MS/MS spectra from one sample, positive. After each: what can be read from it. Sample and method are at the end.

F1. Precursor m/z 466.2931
466.296: 100 "precursor"; 184.073: 93 "C5H15NO4P+"; 104.107: 41 "C5H14NO+"; 124.999: 14 "C2H6O4P+"; 185.075: 13; 271.241: 8 "C20H31+"; 86.096: 7 "C5H12N+"; 283.224: 7; 448.284: 6; 149.132: 6 "C11H17+"; 141.022: 5; 135.118: 5; 161.132: 5 "C12H17+"; 289.250: 4; 95.086: 4; 152.152: 3; 150.141: 3; 99.010: 3; 189.173: 3; 255.205: 3; 169.101: 3; 163.151: 3
Assignment: LPC 14:1, C22H44NO7P, [M+H]+; lysophosphatidylcholine by its class-specific fragments. Eluted at 6.6 min.

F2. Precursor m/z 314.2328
314.234: 100 "precursor"; 85.028: 53 "C4H5O2+"; 255.116: 25; 297.119: 24; 255.160: 22 "C14H23O4+ loss of C3H9N"; 287.142: 13; 144.100: 12; 153.130: 11; 252.101: 8; 227.117: 8; 188.067: 7; 271.271: 7; 220.141: 7; 240.091: 7; 79.057: 7; 136.083: 7; 212.089: 6; 240.123: 6; 259.057: 6; 252.858: 6; 135.018: 6; 159.116: 6 "C12H15+"
Assignment: Lipid: CAR 10:1 (C17H31NO4, [M+H]+). Double-bond position and branching are not determined. Eluted at 5.1 min.

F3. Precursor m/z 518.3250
518.320: 100 "precursor"; 104.106: 59 "C5H14NO+"; 184.074: 55; 125.001: 28; 395.215: 24; 495.265: 22; 431.250: 20; 327.313: 15; 207.126: 15 "C12H17NO2+•"; 390.165: 14; 480.215: 14; 97.066: 14; 127.112: 13 "C8H15O+"; 327.163: 12; 344.234: 12 "C18H35NO3P+"; 125.135: 11; 148.119: 11; 191.054: 11; 86.096: 11 "C5H12N+"; 177.118: 11; 413.247: 11; 127.042: 10 "C9H5N+•"
Assignment: Fragments are those of a lysophosphatidylcholine. Mass fits LPC 18:3, C26H48NO7P, as [M+H]+. Double-bond position and branching are not determined. Eluted at 6.2 min.

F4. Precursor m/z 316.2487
316.249: 100 "precursor"; 85.028: 32 "C4H5O2+"; 257.175: 11 "C14H25O4+ loss of C3H9N"; 155.143: 2 "C10H19O+"; 144.102: 2 "C7H14NO2+"; 86.032: 1; 201.058: 1; 258.176: 1
Assignment: [M+H]+ of CAR 10:0, C17H33NO4 (rule-based lipid annotation). The spectrum gives chain length, not branching or attachment site. Eluted at 5.7 min.

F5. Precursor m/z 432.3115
414.301: 100 "C26H40NO3+ loss of H2O"; 255.212: 65; 161.132: 19 "C12H17+"; 432.313: 19 "precursor"; 145.102: 18 "C11H13+"; 321.259: 17 "C24H33+"; 256.216: 16; 415.303: 13; 415.325: 13; 213.164: 13 "C16H21+"; 149.130: 13; 185.136: 12; 174.135: 12; 215.184: 11; 143.092: 10; 159.117: 9 "C12H15+"; 180.164: 9; 197.177: 8; 137.134: 8; 84.089: 7; 173.126: 7; 181.983: 7
Assignment: Ion formula C26H42NO4+; adduct and structure open. Estimated probability 0.98. Eluted at 5.6 min.

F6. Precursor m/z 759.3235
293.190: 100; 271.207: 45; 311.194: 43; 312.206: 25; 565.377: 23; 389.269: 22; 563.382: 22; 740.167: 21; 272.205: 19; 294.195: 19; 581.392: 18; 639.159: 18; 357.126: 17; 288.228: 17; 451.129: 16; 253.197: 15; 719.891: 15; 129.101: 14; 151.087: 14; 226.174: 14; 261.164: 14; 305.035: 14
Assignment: No confident match or formula. Eluted at 5.2 min.

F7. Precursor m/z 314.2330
314.233: 100 "precursor"; 85.028: 42 "C4H5O2+"; 255.159: 10 "C14H23O4+ loss of C3H9N"; 287.141: 7; 269.127: 4; 297.120: 4; 298.131: 3; 135.117: 3 "C10H15+"; 144.100: 3; 145.099: 3; 252.900: 3; 153.111: 3; 207.101: 2; 229.122: 2; 255.113: 2; 83.087: 2; 250.181: 2 "C15H24NO2+ loss of C2H8O2"; 231.894: 2; 270.159: 2; 191.114: 2; 199.121: 2; 121.101: 2 "C9H13+"
Assignment: [M+H]+ of CAR 10:1, C17H31NO4 (rule-based lipid annotation). Eluted at 5.2 min.

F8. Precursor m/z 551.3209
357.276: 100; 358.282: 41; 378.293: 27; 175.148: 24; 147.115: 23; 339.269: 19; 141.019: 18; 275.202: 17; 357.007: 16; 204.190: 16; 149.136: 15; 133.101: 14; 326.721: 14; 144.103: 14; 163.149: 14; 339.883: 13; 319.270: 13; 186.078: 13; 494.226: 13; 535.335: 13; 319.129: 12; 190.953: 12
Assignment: Unknown. Eluted at 6.1 min.

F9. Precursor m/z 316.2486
316.249: 100 "precursor"; 85.028: 44 "C4H5O2+"; 257.175: 12 "C14H25O4+ loss of C3H9N"; 155.144: 3; 144.101: 2 "C7H14NO2+"; 86.031: 2; 258.182: 1
Assignment: Fragments are those of a acylcarnitine. Mass fits CAR 10:0, C17H33NO4, as [M+H]+. The spectrum gives chain length, not branching or attachment site. Eluted at 5.6 min.

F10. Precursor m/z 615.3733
385.310: 100 "C26H41O2+"; 403.321: 59 "C26H43O3+"; 386.313: 29; 404.326: 19; 349.292: 18; 129.092: 18 "C7H13O2+"; 561.342: 16 "C32H49O8+ loss of 3 H2O"; 579.353: 13 "C32H51O9+ loss of 2 H2O"; 367.299: 10; 255.208: 7; 421.331: 7 "C26H45O4+"; 227.181: 7; 213.164: 6 "C16H21+"; 253.198: 6; 387.320: 6; 241.196: 6; 133.099: 6; 171.117: 6 "C13H15+"; 580.359: 5; 145.103: 5; 422.333: 5; 323.276: 5
Assignment: C32H55O11+; most likely C32H54O11 as [M+H]+. No structure assigned. Class: Steroids and steroid derivatives. Estimated probability 0.97. Eluted at 5.5 min.

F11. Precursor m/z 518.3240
184.073: 100 "C5H15NO4P+"; 518.322: 67 "precursor"; 104.107: 31 "C5H14NO+"; 431.244: 28 "C21H38NO6P+•"; 495.265: 28; 413.244: 23 "C22H38O5P+"; 498.491: 22; 395.220: 19 "C18H36O7P+"; 477.253: 15; 167.052: 15; 312.323: 13; 342.994: 13; 478.252: 13; 120.088: 12; 231.148: 12; 366.029: 12; 415.308: 12 "C26H41NO3+•"; 507.496: 12; 340.292: 12; 135.977: 11; 247.245: 11; 321.281: 11
Assignment: Lipid: LPC 18:3 (C26H48NO7P, [M+H]+). Eluted at 6.2 min.

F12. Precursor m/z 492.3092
184.074: 100 "C5H15NO4P+"; 492.314: 100 "precursor"; 104.107: 62 "C5H14NO+"; 490.290: 20; 125.000: 19 "C2H6O4P+"; 266.079: 13 "C9H17NO6P+"; 484.347: 12; 139.044: 11; 403.090: 11; 489.283: 11; 372.681: 11; 316.244: 10; 288.074: 10; 309.136: 10; 444.939: 10; 240.092: 9; 435.255: 9; 379.044: 9; 95.050: 9 "C6H7O+"; 478.332: 9; 145.107: 8; 361.106: 8
Assignment: Fragments are those of a lysophosphatidylcholine. Mass fits LPC 16:2, C24H46NO7P, as [M+H]+. The chain is known only by its carbons and double bonds. Eluted at 7.0 min.

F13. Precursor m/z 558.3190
184.073: 100 "C5H15NO4P+"; 540.309: 49 "C28H47NO7P+ loss of H2O"; 541.313: 32; 104.110: 32; 159.118: 14; 124.997: 13; 505.323: 13; 522.318: 11; 164.917: 11; 504.331: 10; 503.303: 10; 502.304: 10; 558.311: 10; 264.078: 9 "C13H15NO3P+"; 363.316: 9; 380.293: 9 "C19H43NO4P+"; 131.082: 9; 542.327: 9; 531.176: 9; 435.878: 8; 129.103: 8; 379.305: 7
Assignment: Ion formula C28H49NO8P+; adduct and structure open. Class: Glycerophospholipids. Estimated probability 0.97. Eluted at 5.9 min.

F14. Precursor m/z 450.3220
414.301: 100 "C26H40NO3+ loss of 2 H2O"; 415.305: 23; 339.269: 13 "C24H35O+"; 432.313: 8; 321.256: 7; 158.082: 7 "C7H12NO3+"; 201.164: 7 "C15H21+"; 175.147: 5 "C13H19+"; 76.039: 5; 215.180: 4 "C16H23+"; 119.084: 4; 161.131: 3; 340.275: 3; 416.301: 3; 147.116: 3 "C11H15+"; 135.117: 3 "C10H15+"; 173.132: 3 "C13H17+"; 211.148: 3 "C16H19+"; 149.133: 2; 189.164: 2 "C14H21+"; 107.086: 2; 145.104: 2
Assignment: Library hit: Glycoursodeoxycholic acid; C26H43NO5; [M+H]+; CC(CCC(=O)NCC(=O)O)C1CCC2C3C(O)CC4CC(O)CCC4(C)C3CCC12C. The isomer glycodeoxycholic acid (CC(CCC(=O)NCC(=O)O)C1CCC2C3CCC4CC(O)CCC4(C)C3CC(O)C12C) fits about as well. Compound class: Lipids and lipid-like molecules > Steroids and steroid derivatives. Eluted at 5.6 min.

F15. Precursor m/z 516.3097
516.309: 100 "precursor"; 184.074: 83 "C5H15NO4P+"; 104.107: 47 "C5H14NO+"; 185.077: 11; 124.998: 10; 119.086: 9 "C9H11+"; 498.297: 5 "C26H45NO6P+ loss of H2O"; 453.685: 5; 499.303: 5; 101.074: 4; 193.126: 4; 199.064: 4; 126.003: 4; 428.219: 4 "C21H35NO6P+ loss of C5H12O"; 454.175: 4; 203.082: 4; 86.104: 3; 453.168: 3; 355.197: 3; 94.071: 3; 123.080: 3; 183.083: 3
Assignment: Level 3: LPC 18:4 | C26H46NO7P | [M+H]+. Eluted at 6.9 min.

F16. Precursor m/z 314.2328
314.233: 100 "precursor"; 85.028: 35 "C4H5O2+"; 255.159: 9 "C14H23O4+ loss of C3H9N"; 256.163: 2; 153.127: 2 "C10H17O+"; 135.117: 1 "C10H15+"; 86.032: 1; 144.102: 1
Assignment: Fragments are those of a acylcarnitine. Mass fits CAR 10:1, C17H31NO4, as [M+H]+. The chain is known only by its carbons and double bonds. Eluted at 5.2 min.

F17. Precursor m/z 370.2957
370.297: 100 "precursor"; 85.029: 33 "C4H5O2+"; 268.264: 7 "C17H34NO+"; 311.224: 4; 129.078: 2; 107.086: 2 "C8H11+"; 191.178: 2; 355.305: 2; 199.155: 1; 141.127: 1 "C9H17O+"; 331.043: 1; 159.081: 1 "C11H11O+"; 95.087: 1; 311.149: 1; 317.077: 1; 83.087: 1; 83.052: 1; 210.986: 1; 227.209: 1; 286.755: 1; 353.018: 1; 191.110: 1
Assignment: acylcarnitine; CAR 14:1; C21H39NO4; [M+H]+. Eluted at 7.0 min.

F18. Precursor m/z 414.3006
414.301: 100 "precursor"; 339.268: 23 "C24H35O+ loss of C2H5NO2"; 175.148: 14 "C13H19+"; 201.166: 13; 215.180: 12 "C16H23+"; 161.133: 10 "C12H17+"; 76.039: 9 "C2H6NO2+"; 158.082: 9; 238.144: 8 "C13H20NO3+"; 149.133: 6 "C11H17+"; 131.086: 6 "C10H11+"; 133.101: 6 "C10H13+"; 321.257: 5 "C24H33+ loss of C2H7NO3"; 239.181: 5; 340.268: 5; 147.116: 5; 199.148: 4 "C15H19+"; 95.085: 4 "C7H11+"; 145.102: 4; 135.117: 4 "C10H15+"; 187.152: 4; 227.181: 4
Assignment: [M+H-2H2O]+ of C26H43NO5: Glycoursodeoxycholic acid, CC(CCC(=O)NCC(=O)O)C1CCC2C3C(O)CC4CC(O)CCC4(C)C3CCC12C, or an isomer much like it. Class: Steroids and steroid derivatives. Estimated probability 0.97. Eluted at 6.3 min.
Candidates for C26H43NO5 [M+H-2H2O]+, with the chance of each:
  Glycoursodeoxycholic acid, CC(CCC(=O)NCC(=O)O)C1CCC2C3C(O)CC4CC(O)CCC4(C)C3CCC12C 0.40
  glycodeoxycholic acid, CC(CCC(=O)NCC(=O)O)C1CCC2C3CCC4CC(O)CCC4(C)C3CC(O)C12C 0.03
  Glycohyodeoxycholic acid, CC(CCC(=O)NCC(=O)O)C1CCC2C3CC(O)C4CC(O)CCC4(C)C3CCC12C 0.03
  none of these 0.54

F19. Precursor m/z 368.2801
368.280: 100 "precursor"; 85.029: 40 "C4H5O2+"; 95.084: 6; 144.104: 5; 81.072: 3; 157.051: 3; 189.164: 3 "C14H21+"; 232.049: 3; 211.114: 2; 199.150: 2; 109.100: 2; 135.121: 2; 107.085: 2 "C8H11+"; 180.950: 2; 124.110: 2; 285.121: 2; 109.090: 2; 146.103: 2; 164.152: 2; 205.085: 2; 105.071: 2; 148.119: 2
Assignment: Ion formula C21H38NO4+; adduct and structure open. Class: Fatty Acyls. Estimated probability 1.00. Eluted at 6.5 min.

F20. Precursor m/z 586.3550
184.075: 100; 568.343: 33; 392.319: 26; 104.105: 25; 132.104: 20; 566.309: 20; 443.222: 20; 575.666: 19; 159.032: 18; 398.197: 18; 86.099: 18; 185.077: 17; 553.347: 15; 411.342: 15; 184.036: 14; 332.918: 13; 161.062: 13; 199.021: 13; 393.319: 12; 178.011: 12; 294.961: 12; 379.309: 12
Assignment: No annotation. Eluted at 6.8 min.

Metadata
Species: Homo sapiens
Mass spectrometer: maXis 4G
Preparation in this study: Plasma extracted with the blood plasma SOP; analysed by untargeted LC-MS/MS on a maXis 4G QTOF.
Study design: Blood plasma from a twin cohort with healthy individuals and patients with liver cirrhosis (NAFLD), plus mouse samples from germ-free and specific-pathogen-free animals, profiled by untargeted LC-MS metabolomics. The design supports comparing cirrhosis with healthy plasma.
Clinical group: healthy
Material: blood plasma
Dataset: Nobel twin study blood plasma
Keywords: blood, serum, twins, NAFLD, Cirrhosis
